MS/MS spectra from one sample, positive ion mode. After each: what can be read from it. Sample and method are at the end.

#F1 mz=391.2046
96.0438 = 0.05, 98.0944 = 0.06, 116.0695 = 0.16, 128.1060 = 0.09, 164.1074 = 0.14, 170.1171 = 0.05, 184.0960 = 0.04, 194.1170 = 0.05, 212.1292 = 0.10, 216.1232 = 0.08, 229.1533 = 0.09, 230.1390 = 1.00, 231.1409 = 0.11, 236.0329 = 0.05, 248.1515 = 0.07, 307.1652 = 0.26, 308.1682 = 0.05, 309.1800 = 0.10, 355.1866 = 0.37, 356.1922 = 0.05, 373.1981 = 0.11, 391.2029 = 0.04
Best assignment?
Ion C17H31N2O8+, likely [M+H]+ of C17H30N2O8; structure open. Retention 101 s.
Chance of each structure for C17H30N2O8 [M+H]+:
- 0.17 CC(C)CC(NCC(=O)C(O)C(O)C(O)CO)C(=O)N1CCCC1C(=O)O (in silico)
- 0.03 CCC(C)C(NCC(=O)C(O)C(O)C(O)CO)C(=O)N1CCCC1C(=O)O (in silico)
- 0.80 none of these
Peak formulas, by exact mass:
- 391.2029: precursor
- 373.1981: C17H29N2O7+ (H2O lost)
- 355.1866: C17H27N2O6+ (2 H2O lost)
- 309.1800: C16H25N2O4+ (CH6O4 lost)
- 307.1652: C16H23N2O4+ (CH8O4 lost)
- 230.1390: C11H20NO4+ (C6H11NO4 lost)
- 229.1533: C11H21N2O3+ (C6H10O5 lost)
- 216.1232: C10H18NO4+ (C7H13NO4 lost)
- 194.1170: C11H16NO2+ (C6H15NO6 lost)
- 184.0960: C9H14NO3+
- 170.1171: C9H16NO2+
- 164.1074: C10H14NO+
- 128.1060: C7H14NO+
- 116.0695: C5H10NO2+
- 98.0944: C6H12N+
- 96.0438: C5H6NO+

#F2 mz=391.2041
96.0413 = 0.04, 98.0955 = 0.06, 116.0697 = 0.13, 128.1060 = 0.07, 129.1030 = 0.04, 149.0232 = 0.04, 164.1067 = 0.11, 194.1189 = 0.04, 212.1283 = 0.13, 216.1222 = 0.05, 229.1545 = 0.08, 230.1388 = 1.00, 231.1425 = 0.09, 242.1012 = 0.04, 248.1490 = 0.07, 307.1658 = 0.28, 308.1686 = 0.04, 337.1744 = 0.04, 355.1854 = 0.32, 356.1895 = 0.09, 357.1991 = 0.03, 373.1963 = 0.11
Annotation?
Ion C17H31N2O8+, likely [M+H]+ of C17H30N2O8; structure open. Retention 104 s.
Chance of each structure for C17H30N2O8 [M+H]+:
- 0.17 CC(C)CC(NCC(=O)C(O)C(O)C(O)CO)C(=O)N1CCCC1C(=O)O (in silico)
- 0.03 CCC(C)C(NCC(=O)C(O)C(O)C(O)CO)C(=O)N1CCCC1C(=O)O (in silico)
- 0.80 none of these
Peak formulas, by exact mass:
- 373.1963: C17H29N2O7+ (H2O lost)
- 355.1854: C17H27N2O6+ (2 H2O lost)
- 337.1744: C17H25N2O5+ (3 H2O lost)
- 307.1658: C16H23N2O4+ (CH8O4 lost)
- 248.1490: C11H22NO5+ (C6H9NO3 lost)
- 242.1012: C11H16NO5+ (C6H15NO3 lost)
- 230.1388: C11H20NO4+ (C6H11NO4 lost)
- 229.1545: C11H21N2O3+ (C6H10O5 lost)
- 216.1222: C10H18NO4+ (C7H13NO4 lost)
- 212.1283: C11H18NO3+ (C6H13NO5 lost)
- 164.1067: C10H14NO+
- 129.1030: C6H13N2O+
- 128.1060: C7H14NO+
- 116.0697: C5H10NO2+
- 98.0955: C6H12N+

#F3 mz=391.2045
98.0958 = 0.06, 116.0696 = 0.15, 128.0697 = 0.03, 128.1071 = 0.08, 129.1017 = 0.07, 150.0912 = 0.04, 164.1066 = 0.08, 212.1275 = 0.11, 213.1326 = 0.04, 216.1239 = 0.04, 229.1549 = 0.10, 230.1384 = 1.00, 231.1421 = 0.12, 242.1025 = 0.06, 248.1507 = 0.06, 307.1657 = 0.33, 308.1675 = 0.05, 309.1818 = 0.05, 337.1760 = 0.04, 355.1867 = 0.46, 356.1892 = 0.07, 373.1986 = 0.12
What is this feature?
Ion C17H31N2O8+, likely [M+H]+ of C17H30N2O8; structure open. Retention 105 s.
Chance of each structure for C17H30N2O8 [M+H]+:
- 0.17 CC(C)CC(NCC(=O)C(O)C(O)C(O)CO)C(=O)N1CCCC1C(=O)O (in silico)
- 0.03 CCC(C)C(NCC(=O)C(O)C(O)C(O)CO)C(=O)N1CCCC1C(=O)O (in silico)
- 0.80 none of these
Peak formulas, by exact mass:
- 373.1986: C17H29N2O7+ (H2O lost)
- 355.1867: C17H27N2O6+ (2 H2O lost)
- 337.1760: C17H25N2O5+ (3 H2O lost)
- 309.1818: C16H25N2O4+ (CH6O4 lost)
- 307.1657: C16H23N2O4+ (CH8O4 lost)
- 242.1025: C11H16NO5+ (C6H15NO3 lost)
- 230.1384: C11H20NO4+ (C6H11NO4 lost)
- 229.1549: C11H21N2O3+ (C6H10O5 lost)
- 212.1275: C11H18NO3+ (C6H13NO5 lost)
- 164.1066: C10H14NO+
- 150.0912: C9H12NO+
- 129.1017: C6H13N2O+
- 128.1071: C7H14NO+
- 116.0696: C5H10NO2+
- 98.0958: C6H12N+

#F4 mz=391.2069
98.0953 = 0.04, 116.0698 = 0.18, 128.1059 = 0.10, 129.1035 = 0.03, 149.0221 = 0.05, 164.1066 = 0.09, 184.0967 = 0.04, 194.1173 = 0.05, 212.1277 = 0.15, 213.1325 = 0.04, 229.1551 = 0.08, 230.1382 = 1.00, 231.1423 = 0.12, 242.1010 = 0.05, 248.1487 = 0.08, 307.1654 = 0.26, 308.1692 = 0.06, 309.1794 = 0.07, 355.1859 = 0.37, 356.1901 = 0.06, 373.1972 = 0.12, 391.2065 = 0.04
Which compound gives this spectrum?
Ion C17H31N2O8+, likely [M+H]+ of C17H30N2O8; structure open. Class: Carboxylic acids and derivatives. Retention 114 s.
Chance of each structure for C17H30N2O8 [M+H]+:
- 0.17 CC(C)CC(NCC(=O)C(O)C(O)C(O)CO)C(=O)N1CCCC1C(=O)O (in silico)
- 0.03 CCC(C)C(NCC(=O)C(O)C(O)C(O)CO)C(=O)N1CCCC1C(=O)O (in silico)
- 0.80 none of these
Peak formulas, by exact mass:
- 391.2065: precursor
- 373.1972: C17H29N2O7+ (H2O lost)
- 355.1859: C17H27N2O6+ (2 H2O lost)
- 309.1794: C16H25N2O4+ (CH6O4 lost)
- 307.1654: C16H23N2O4+ (CH8O4 lost)
- 248.1487: C11H22NO5+ (C6H9NO3 lost)
- 242.1010: C11H16NO5+ (C6H15NO3 lost)
- 230.1382: C11H20NO4+ (C6H11NO4 lost)
- 229.1551: C11H21N2O3+ (C6H10O5 lost)
- 212.1277: C11H18NO3+ (C6H13NO5 lost)
- 194.1173: C11H16NO2+ (C6H15NO6 lost)
- 164.1066: C10H14NO+
- 149.0221: C8H5O3+
- 128.1059: C7H14NO+
- 116.0698: C5H10NO2+

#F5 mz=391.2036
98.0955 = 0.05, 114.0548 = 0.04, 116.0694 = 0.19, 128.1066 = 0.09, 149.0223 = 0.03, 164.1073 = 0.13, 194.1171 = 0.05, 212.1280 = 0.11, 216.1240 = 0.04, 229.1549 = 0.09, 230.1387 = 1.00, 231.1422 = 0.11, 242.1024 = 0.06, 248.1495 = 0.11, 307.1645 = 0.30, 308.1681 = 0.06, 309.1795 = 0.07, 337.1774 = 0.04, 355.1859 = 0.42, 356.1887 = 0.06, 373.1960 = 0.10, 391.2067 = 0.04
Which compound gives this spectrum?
Ion C17H31N2O8+, likely [M+H]+ of C17H30N2O8; structure open. Retention 115 s.
Chance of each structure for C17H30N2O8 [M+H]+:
- 0.17 CC(C)CC(NCC(=O)C(O)C(O)C(O)CO)C(=O)N1CCCC1C(=O)O (in silico)
- 0.03 CCC(C)C(NCC(=O)C(O)C(O)C(O)CO)C(=O)N1CCCC1C(=O)O (in silico)
- 0.80 none of these
Peak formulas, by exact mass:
- 391.2067: precursor
- 373.1960: C17H29N2O7+ (H2O lost)
- 355.1859: C17H27N2O6+ (2 H2O lost)
- 337.1774: C17H25N2O5+ (3 H2O lost)
- 309.1795: C16H25N2O4+ (CH6O4 lost)
- 307.1645: C16H23N2O4+ (CH8O4 lost)
- 248.1495: C11H22NO5+ (C6H9NO3 lost)
- 242.1024: C11H16NO5+ (C6H15NO3 lost)
- 230.1387: C11H20NO4+ (C6H11NO4 lost)
- 229.1549: C11H21N2O3+ (C6H10O5 lost)
- 212.1280: C11H18NO3+ (C6H13NO5 lost)
- 194.1171: C11H16NO2+ (C6H15NO6 lost)
- 164.1073: C10H14NO+
- 128.1066: C7H14NO+
- 116.0694: C5H10NO2+
- 98.0955: C6H12N+

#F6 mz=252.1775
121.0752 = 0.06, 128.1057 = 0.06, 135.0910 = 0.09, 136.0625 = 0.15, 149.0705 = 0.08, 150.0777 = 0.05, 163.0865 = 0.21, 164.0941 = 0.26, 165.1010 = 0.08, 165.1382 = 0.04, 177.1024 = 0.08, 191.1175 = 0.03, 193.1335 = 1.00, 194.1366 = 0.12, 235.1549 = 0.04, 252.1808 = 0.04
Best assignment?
Ion C12H22N5O+, likely [M+H]+ of C12H21N5O; structure open. Retention 230 s.
Chance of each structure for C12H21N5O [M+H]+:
- 0.21 CC(C)C1C(=O)C(CCCNC(=N)N)=NC=C1N
- 0.09 CCC(C)c1ncc(CCCNC(=N)N)[nH]c1=O (in silico)
- 0.07 Arglecin, CC(C)Cc1ncc(CCCNC(=N)N)[nH]c1=O
- 0.63 none of these
Peak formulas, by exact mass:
- 252.1808: precursor
- 193.1335: C11H17N2O+ (CH5N3 lost)
- 177.1024: C10H13N2O+ (C2H9N3 lost)
- 165.1382: C10H17N2+ (C2H5N3O lost)
- 165.1010: C9H13N2O+ (C3H9N3 lost)
- 163.0865: C9H11N2O+ (C3H11N3 lost)
- 150.0777: C6H8N5+ (C6H14O lost)
- 149.0705: C8H9N2O+ (C4H13N3 lost)
- 135.0910: C8H11N2+ (C4H11N3O lost)
- 128.1057: C7H14NO+ (C5H8N4 lost)
- 121.0752: C7H9N2+ (C5H13N3O lost)

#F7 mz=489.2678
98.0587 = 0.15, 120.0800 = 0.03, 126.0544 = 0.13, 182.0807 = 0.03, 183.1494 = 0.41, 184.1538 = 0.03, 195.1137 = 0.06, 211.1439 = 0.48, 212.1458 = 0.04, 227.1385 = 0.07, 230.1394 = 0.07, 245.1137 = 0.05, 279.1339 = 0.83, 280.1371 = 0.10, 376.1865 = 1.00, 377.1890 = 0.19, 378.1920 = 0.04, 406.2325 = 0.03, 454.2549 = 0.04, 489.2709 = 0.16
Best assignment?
Ion C25H37N4O6+, likely [M+H]+ of C25H36N4O6; structure open. Retention 243 s.
Chance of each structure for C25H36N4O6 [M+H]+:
- 0.07 CCC(C)C(N)C(=O)N1CCCC1C(=O)N1CCCC1C(=O)NC(Cc1ccc(O)cc1)C(=O)O (in silico)
- 0.05 CC(C)CC(N)C(=O)N1CCCC1C(=O)N1CCCC1C(=O)NC(Cc1ccc(O)cc1)C(=O)O (in silico)
- 0.88 none of these
Peak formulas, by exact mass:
- 489.2709: precursor
- 227.1385: C11H19N2O3+
- 211.1439: C11H19N2O2+
- 183.1494: C10H19N2O+
- 126.0544: C6H8NO2+
- 98.0587: C5H8NO+

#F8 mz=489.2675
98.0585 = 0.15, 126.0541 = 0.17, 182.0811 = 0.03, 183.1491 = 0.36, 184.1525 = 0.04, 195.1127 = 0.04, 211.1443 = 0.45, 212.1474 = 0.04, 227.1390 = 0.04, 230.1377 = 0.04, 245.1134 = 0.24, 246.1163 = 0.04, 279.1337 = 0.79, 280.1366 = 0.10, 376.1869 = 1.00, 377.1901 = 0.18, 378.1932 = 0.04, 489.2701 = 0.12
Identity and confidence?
Ion C25H37N4O6+, likely [M+H]+ of C25H36N4O6; structure open. Retention 248 s.
Chance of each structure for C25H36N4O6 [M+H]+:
- 0.07 CCC(C)C(N)C(=O)N1CCCC1C(=O)N1CCCC1C(=O)NC(Cc1ccc(O)cc1)C(=O)O (in silico)
- 0.05 CC(C)CC(N)C(=O)N1CCCC1C(=O)N1CCCC1C(=O)NC(Cc1ccc(O)cc1)C(=O)O (in silico)
- 0.88 none of these
Peak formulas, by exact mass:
- 489.2701: precursor
- 211.1443: C11H19N2O2+
- 183.1491: C10H19N2O+
- 126.0541: C6H8NO2+
- 98.0585: C5H8NO+

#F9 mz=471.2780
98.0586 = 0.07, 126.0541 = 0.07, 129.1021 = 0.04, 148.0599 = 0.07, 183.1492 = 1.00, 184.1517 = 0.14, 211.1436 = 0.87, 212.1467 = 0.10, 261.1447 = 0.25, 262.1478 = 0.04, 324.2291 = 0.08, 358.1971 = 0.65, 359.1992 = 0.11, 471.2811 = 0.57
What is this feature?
Ion C22H39N4O7+, likely [M+H]+ of C22H38N4O7; structure open. Class: Polypeptides. Retention 264 s.
Peak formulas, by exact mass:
- 471.2811: precursor
- 211.1436: C11H19N2O2+
- 183.1492: C10H19N2O+
- 148.0599: C5H10NO4+
- 129.1021: C6H13N2O+
- 126.0541: C6H8NO2+
- 98.0586: C5H8NO+

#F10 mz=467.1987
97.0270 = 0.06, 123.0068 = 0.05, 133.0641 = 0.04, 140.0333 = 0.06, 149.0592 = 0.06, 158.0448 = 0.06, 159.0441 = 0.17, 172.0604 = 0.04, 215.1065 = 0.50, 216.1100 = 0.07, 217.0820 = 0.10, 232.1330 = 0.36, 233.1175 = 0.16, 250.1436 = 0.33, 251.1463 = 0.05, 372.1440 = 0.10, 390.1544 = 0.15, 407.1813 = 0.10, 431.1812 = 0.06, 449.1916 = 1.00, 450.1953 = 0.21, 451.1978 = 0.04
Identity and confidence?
Ion C22H31N2O9+, likely [M+H]+ of C22H30N2O9; structure open. Retention 397 s.
Peak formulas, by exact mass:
- 449.1916: C22H29N2O8+ (H2O lost)
- 431.1812: C22H27N2O7+ (2 H2O lost)
- 407.1813: C20H27N2O7+ (C2H4O2 lost)
- 390.1544: C20H24NO7+ (C2H7NO2 lost)
- 372.1440: C20H22NO6+ (C2H9NO3 lost)
- 250.1436: C14H20NO3+
- 233.1175: C14H17O3+
- 232.1330: C14H18NO2+
- 217.0820: C8H13N2O5+
- 215.1065: C14H15O2+
- 172.0604: C7H10NO4+
- 159.0441: C10H7O2+
- 158.0448: C6H8NO4+
- 149.0592: C9H9O2+
- 140.0333: C6H6NO3+
- 133.0641: C9H9O+
- 97.0270: C5H5O2+

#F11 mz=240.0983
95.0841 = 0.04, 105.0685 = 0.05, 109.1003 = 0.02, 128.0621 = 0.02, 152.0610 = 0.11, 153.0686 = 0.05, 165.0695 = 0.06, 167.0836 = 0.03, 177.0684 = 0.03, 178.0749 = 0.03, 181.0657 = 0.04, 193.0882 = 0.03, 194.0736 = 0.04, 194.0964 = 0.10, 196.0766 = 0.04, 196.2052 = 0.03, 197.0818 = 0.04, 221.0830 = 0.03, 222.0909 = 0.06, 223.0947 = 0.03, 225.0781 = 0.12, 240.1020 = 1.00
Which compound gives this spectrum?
Best ion formula, uncertain: C15H14NO2+. Retention 463 s.
Peak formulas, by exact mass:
- 240.1020: precursor
- 222.0909: C15H12NO+ (H2O lost)
- 196.0766: C13H10NO+ (C2H4O lost)
- 194.0964: C14H12N+ (CH2O2 lost)
- 181.0657: C13H9O+ (C2H5NO lost)
- 177.0684: C14H9+ (CH5NO2 lost)
- 167.0836: C13H11+ (C2H3NO2 lost)
- 165.0695: C13H9+ (C2H5NO2 lost)
- 153.0686: C12H9+ (C3H5NO2 lost)
- 105.0685: C8H9+ (C7H5NO2 lost)

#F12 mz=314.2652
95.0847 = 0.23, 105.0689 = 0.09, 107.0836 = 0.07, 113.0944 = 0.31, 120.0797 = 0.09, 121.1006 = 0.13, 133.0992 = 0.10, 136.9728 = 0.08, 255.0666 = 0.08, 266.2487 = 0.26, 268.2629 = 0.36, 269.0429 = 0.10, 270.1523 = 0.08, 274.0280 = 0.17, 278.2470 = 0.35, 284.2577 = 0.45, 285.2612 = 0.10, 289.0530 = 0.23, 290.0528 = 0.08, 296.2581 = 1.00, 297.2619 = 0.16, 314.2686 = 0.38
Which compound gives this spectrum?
Composition C18H36NO3+; not identified further. Retention 484 s.
Peak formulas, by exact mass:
- 314.2686: precursor
- 296.2581: C18H34NO2+ (H2O lost)
- 284.2577: C17H34NO2+ (CH2O lost)
- 278.2470: C18H32NO+ (2 H2O lost)
- 268.2629: C17H34NO+ (CH2O2 lost)
- 266.2487: C17H32NO+ (CH4O2 lost)
- 133.0992: C10H13+ (C8H23NO3 lost)
- 121.1006: C9H13+ (C9H23NO3 lost)
- 120.0797: C8H10N+ (C10H26O3 lost)
- 113.0944: C7H13O+
- 107.0836: C8H11+
- 105.0689: C8H9+
- 95.0847: C7H11+

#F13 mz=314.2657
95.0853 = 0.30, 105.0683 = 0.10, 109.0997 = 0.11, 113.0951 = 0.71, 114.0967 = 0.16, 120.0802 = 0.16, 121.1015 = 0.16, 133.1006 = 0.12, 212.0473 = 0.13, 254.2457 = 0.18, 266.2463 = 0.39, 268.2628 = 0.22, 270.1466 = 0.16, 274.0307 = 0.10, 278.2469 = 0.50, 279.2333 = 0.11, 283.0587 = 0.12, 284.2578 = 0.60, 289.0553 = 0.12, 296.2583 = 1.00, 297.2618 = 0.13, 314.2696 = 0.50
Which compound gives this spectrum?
Composition C18H36NO3+; not identified further. Retention 484 s.
Peak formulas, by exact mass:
- 314.2696: precursor
- 296.2583: C18H34NO2+ (H2O lost)
- 284.2578: C17H34NO2+ (CH2O lost)
- 279.2333: C18H31O2+ (H2O + NH3 lost)
- 278.2469: C18H32NO+ (2 H2O lost)
- 268.2628: C17H34NO+ (CH2O2 lost)
- 266.2463: C17H32NO+ (CH4O2 lost)
- 254.2457: C16H32NO+ (C2H4O2 lost)
- 133.1006: C10H13+ (C8H23NO3 lost)
- 121.1015: C9H13+ (C9H23NO3 lost)
- 120.0802: C8H10N+ (C10H26O3 lost)
- 113.0951: C7H13O+
- 109.0997: C8H13+
- 105.0683: C8H9+
- 95.0853: C7H11+

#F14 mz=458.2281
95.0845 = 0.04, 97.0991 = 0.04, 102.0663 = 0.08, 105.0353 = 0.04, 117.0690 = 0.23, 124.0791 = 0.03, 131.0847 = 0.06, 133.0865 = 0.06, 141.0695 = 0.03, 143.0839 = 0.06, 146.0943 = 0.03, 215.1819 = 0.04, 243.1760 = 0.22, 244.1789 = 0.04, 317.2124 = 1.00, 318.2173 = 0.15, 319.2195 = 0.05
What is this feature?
LPE 17:5, C22H36NO7P, [M+H]+; lysophosphatidylethanolamine by its class-specific fragments. Double-bond position and branching are not determined. Retention 512 s.
Peak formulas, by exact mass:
- 317.2124: C20H29O3+ (C2H8NO4P lost)
- 143.0839: C11H11+
- 133.0865: C6H13O3+
- 131.0847: C10H11+
- 117.0690: C9H9+
- 97.0991: C7H13+
- 95.0845: C7H11+

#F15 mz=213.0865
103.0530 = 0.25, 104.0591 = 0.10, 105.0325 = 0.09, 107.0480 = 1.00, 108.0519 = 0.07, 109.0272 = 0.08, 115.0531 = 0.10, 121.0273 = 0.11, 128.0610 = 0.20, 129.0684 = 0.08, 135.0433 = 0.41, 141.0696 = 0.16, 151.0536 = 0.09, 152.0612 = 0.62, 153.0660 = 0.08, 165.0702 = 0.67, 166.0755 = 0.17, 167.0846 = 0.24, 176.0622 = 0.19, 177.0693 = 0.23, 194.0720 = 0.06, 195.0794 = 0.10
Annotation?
Composition C14H13O2+; not identified further. Retention 525 s.
Peak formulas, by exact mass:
- 195.0794: C14H11O+ (H2O lost)
- 177.0693: C14H9+ (2 H2O lost)
- 167.0846: C13H11+ (CH2O2 lost)
- 165.0702: C13H9+ (CH4O2 lost)
- 151.0536: C12H7+ (C2H6O2 lost)
- 141.0696: C11H9+ (C3H4O2 lost)
- 135.0433: C8H7O2+ (C6H6 lost)
- 129.0684: C10H9+ (C4H4O2 lost)
- 121.0273: C7H5O2+ (C7H8 lost)
- 115.0531: C9H7+ (C5H6O2 lost)
- 109.0272: C6H5O2+ (C8H8 lost)
- 107.0480: C7H7O+ (C7H6O lost)
- 105.0325: C7H5O+ (C7H8O lost)
- 103.0530: C8H7+ (C6H6O2 lost)

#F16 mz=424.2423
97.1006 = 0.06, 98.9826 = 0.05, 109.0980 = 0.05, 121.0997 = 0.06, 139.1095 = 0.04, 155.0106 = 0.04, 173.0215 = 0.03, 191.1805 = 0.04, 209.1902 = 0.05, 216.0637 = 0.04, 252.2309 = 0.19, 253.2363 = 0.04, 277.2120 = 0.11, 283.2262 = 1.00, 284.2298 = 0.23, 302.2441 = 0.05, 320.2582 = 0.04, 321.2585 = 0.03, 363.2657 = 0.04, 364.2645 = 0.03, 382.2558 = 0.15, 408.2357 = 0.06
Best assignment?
LPE 14:1, C19H38NO7P, [M+H]+; lysophosphatidylethanolamine by its class-specific fragments. The chain is known only by its carbons and double bonds. Retention 533 s.
Peak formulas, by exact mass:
- 283.2262: C17H31O3+ (C2H8NO4P lost)
- 277.2120: C18H29O2+ (CH10NO5P lost)
- 252.2309: C16H30NO+ (C3H9O6P lost)
- 209.1902: C14H25O+
- 139.1095: C9H15O+
- 121.0997: C9H13+
- 98.9826: H4O4P+
- 97.1006: C7H13+

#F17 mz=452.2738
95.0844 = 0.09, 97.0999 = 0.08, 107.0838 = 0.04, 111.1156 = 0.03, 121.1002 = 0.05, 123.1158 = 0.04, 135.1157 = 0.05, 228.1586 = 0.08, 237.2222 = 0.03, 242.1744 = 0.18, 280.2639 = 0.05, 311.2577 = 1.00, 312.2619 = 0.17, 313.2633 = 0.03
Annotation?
Level 3: LPE 16:1 | C21H42NO7P | [M+H]+. The chain is known only by its carbons and double bonds. Retention 577 s.
Peak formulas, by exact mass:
- 311.2577: C19H35O3+ (C2H8NO4P lost)
- 280.2639: C18H34NO+ (C3H9O6P lost)
- 242.1744: C13H24NO3+
- 228.1586: C12H22NO3+
- 135.1157: C10H15+
- 121.1002: C9H13+
- 97.0999: C7H13+
- 95.0844: C7H11+

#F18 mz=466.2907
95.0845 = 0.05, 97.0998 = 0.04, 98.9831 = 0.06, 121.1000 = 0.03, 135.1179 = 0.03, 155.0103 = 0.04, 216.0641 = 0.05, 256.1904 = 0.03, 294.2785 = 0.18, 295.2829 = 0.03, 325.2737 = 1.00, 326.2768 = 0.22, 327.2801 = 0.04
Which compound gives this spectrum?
Level 3: LPE 17:1 | C22H44NO7P | [M+H]+. Retention 624 s.
Peak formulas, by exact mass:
- 325.2737: C20H37O3+ (C2H8NO4P lost)
- 294.2785: C19H36NO+ (C3H9O6P lost)
- 98.9831: H4O4P+
- 97.0998: C7H13+
- 95.0845: C7H11+

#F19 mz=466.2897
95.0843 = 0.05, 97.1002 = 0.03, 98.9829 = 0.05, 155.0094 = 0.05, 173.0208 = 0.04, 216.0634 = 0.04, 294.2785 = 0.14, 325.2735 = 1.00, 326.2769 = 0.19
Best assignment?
Lipid: LPE 17:1 (C22H44NO7P, [M+H]+). Retention 624 s.
Peak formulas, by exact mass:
- 325.2735: C20H37O3+ (C2H8NO4P lost)
- 294.2785: C19H36NO+ (C3H9O6P lost)
- 155.0094: C3H8O5P+
- 98.9829: H4O4P+
- 95.0843: C7H11+

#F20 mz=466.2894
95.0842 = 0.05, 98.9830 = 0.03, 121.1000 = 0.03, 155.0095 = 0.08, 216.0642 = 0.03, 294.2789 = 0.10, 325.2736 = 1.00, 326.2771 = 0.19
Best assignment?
LPE 17:1, C22H44NO7P, [M+H]+; lysophosphatidylethanolamine by its class-specific fragments. The chain is known only by its carbons and double bonds. Retention 627 s.
Peak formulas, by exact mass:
- 325.2736: C20H37O3+ (C2H8NO4P lost)
- 294.2789: C19H36NO+ (C3H9O6P lost)
- 155.0095: C3H8O5P+
- 95.0842: C7H11+

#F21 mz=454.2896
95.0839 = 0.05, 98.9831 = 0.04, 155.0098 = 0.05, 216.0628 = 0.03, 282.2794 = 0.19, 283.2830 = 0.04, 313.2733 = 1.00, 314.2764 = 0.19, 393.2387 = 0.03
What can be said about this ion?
[M+H]+ of LPE 16:0, C21H44NO7P (rule-based lipid annotation). Retention 638 s.
Peak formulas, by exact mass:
- 313.2733: C19H37O3+ (C2H8NO4P lost)
- 282.2794: C18H36NO+ (C3H9O6P lost)
- 155.0098: C3H8O5P+
- 98.9831: H4O4P+
- 95.0839: C7H11+

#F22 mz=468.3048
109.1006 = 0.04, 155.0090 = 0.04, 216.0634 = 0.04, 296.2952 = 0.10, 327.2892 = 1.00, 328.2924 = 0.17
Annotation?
Level 3: LPE 17:0 | C22H46NO7P | [M+H]+. Branching and the place of the chain on the backbone are not determined. Retention 660 s.
Peak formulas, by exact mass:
- 327.2892: C20H39O3+ (C2H8NO4P lost)
- 296.2952: C19H38NO+ (C3H9O6P lost)
- 155.0090: C3H8O5P+

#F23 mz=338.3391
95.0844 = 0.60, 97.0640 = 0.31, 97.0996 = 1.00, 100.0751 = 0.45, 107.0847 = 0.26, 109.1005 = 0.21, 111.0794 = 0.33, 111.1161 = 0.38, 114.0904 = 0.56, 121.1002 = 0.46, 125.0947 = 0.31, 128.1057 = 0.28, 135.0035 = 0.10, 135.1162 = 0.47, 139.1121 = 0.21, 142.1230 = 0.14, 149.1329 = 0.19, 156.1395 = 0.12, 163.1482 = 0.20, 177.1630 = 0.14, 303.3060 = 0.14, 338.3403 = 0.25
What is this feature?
[M+H]+ of C22H43NO. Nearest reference: FA 22:1 amide; the fit is partial. Retention 870 s.
Peak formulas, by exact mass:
- 338.3403: precursor
- 303.3060: C22H39+ (H2O + NH3 lost)
- 177.1630: C13H21+ (C9H23NO lost)
- 163.1482: C12H19+ (C10H25NO lost)
- 149.1329: C11H17+ (C11H27NO lost)
- 142.1230: C8H16NO+ (C14H28 lost)
- 139.1121: C9H15O+ (C13H29N lost)
- 135.1162: C10H15+
- 128.1057: C7H14NO+
- 125.0947: C8H13O+
- 121.1002: C9H13+
- 114.0904: C6H12NO+
- 111.1161: C8H15+
- 109.1005: C8H13+
- 107.0847: C8H11+
- 100.0751: C5H10NO+
- 97.0996: C7H13+
- 95.0844: C7H11+

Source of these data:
Source: Photorhabdus or Xenorhabdus
Mass spectrometer: impact
Preparation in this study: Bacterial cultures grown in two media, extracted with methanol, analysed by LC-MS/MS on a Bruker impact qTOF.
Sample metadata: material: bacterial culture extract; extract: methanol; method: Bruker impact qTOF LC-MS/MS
Dataset: PhotoXeno Thai screen
